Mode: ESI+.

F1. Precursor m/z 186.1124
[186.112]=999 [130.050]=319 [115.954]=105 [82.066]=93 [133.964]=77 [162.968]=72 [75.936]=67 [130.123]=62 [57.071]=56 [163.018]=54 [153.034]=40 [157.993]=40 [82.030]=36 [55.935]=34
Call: Composition C9H16NO3+; not identified further. (p = 0.96). RT 0.4 min.
Fragment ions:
  186.112 C9H16NO3+ (precursor)
  130.123 C7H16NO+
  130.050 C5H8NO3+
  82.066 C5H8N+
  57.071 C4H9+

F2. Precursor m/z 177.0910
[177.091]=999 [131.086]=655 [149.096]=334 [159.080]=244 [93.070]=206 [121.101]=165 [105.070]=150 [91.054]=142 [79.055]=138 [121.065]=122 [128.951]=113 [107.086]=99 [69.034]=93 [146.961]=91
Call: Composition C11H13O2+; not identified further. (p = 1.00). RT 0.4 min.
Fragment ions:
  177.091 C11H13O2+ (precursor)
  159.080 C11H11O+
  149.096 C10H13O+
  131.086 C10H11+
  121.101 C9H13+
  121.065 C8H9O+
  107.086 C8H11+
  105.070 C8H9+
  93.070 C7H9+
  91.054 C7H7+
  79.055 C6H7+
  69.034 C4H5O+

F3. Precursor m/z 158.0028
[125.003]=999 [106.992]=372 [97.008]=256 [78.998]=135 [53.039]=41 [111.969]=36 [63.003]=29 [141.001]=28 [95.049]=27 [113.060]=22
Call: Unassigned. RT 0.4 min.

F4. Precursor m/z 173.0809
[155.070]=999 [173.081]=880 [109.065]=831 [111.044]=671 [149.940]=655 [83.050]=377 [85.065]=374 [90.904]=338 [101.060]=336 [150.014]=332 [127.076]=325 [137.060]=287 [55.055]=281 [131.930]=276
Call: Composition C8H13O4+; not identified further. Possibly formed in the source. (p = 0.98). RT 0.5 min.
Fragment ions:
  173.081 C8H13O4+ (precursor)
  155.070 C8H11O3+
  137.060 C8H9O2+
  127.076 C7H11O2+
  111.044 C6H7O2+
  109.065 C7H9O+
  101.060 C5H9O2+
  85.065 C5H9O+
  83.050 C5H7O+
  55.055 C4H7+

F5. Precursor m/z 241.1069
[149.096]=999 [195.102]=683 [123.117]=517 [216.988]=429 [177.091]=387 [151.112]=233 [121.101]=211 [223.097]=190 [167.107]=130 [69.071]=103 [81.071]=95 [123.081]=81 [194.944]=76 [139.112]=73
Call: Ion C12H17O5+, likely [M+H]+ of C12H16O5; structure open. (p = 0.96). RT 0.5 min.
Fragment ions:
  223.097 C12H15O4+
  195.102 C11H15O3+
  177.091 C11H13O2+
  167.107 C10H15O2+
  151.112 C10H15O+
  149.096 C10H13O+
  139.112 C9H15O+
  123.117 C9H15+
  123.081 C8H11O+
  121.101 C9H13+
  81.071 C6H9+
  69.071 C5H9+

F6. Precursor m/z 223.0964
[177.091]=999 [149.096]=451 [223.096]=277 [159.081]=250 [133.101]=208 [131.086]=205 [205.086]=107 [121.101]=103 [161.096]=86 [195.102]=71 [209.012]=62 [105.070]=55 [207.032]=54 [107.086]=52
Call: Composition C12H15O4+; not identified further. (p = 1.00) Co-elutes with F5, which gives this ion as a fragment: possibly formed in the source. RT 0.5 min.
Fragment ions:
  223.096 C12H15O4+ (precursor)
  205.086 C12H13O3+
  195.102 C11H15O3+
  177.091 C11H13O2+
  161.096 C11H13O+
  159.081 C11H11O+
  149.096 C10H13O+
  133.101 C10H13+
  131.086 C10H11+
  121.101 C9H13+
  107.086 C8H11+
  105.070 C8H9+

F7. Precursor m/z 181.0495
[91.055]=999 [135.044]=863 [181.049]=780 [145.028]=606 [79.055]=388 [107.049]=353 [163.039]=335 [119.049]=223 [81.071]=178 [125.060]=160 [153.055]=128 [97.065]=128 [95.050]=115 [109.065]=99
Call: Composition C9H9O4+; not identified further. (p = 1.00). RT 0.7 min.
Fragment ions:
  181.049 C9H9O4+ (precursor)
  163.039 C9H7O3+
  153.055 C8H9O3+
  145.028 C9H5O2+
  135.044 C8H7O2+
  125.060 C7H9O2+
  119.049 C8H7O+
  109.065 C7H9O+
  107.049 C7H7O+
  97.065 C6H9O+
  95.050 C6H7O+
  91.055 C7H7+
  81.071 C6H9+
  79.055 C6H7+

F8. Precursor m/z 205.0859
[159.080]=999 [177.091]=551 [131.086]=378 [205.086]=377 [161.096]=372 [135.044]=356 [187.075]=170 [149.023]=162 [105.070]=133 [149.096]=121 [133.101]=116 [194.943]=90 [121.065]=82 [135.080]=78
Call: Composition C12H13O3+; not identified further. (p = 1.00). RT 0.8 min.
Fragment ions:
  205.086 C12H13O3+ (precursor)
  187.075 C12H11O2+
  177.091 C11H13O2+
  161.096 C11H13O+
  159.080 C11H11O+
  149.096 C10H13O+
  149.023 C8H5O3+
  135.080 C9H11O+
  135.044 C8H7O2+
  133.101 C10H13+
  131.086 C10H11+
  121.065 C8H9O+
  105.070 C8H9+

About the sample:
MS platform: Q Exactive HF
Preparation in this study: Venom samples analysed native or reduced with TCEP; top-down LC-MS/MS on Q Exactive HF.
Sample: run type: pooled QC
Dataset: Top-down venomics of 12 turkish viper species
Keywords: Venom, Top-down proteomics, Top-down venomics
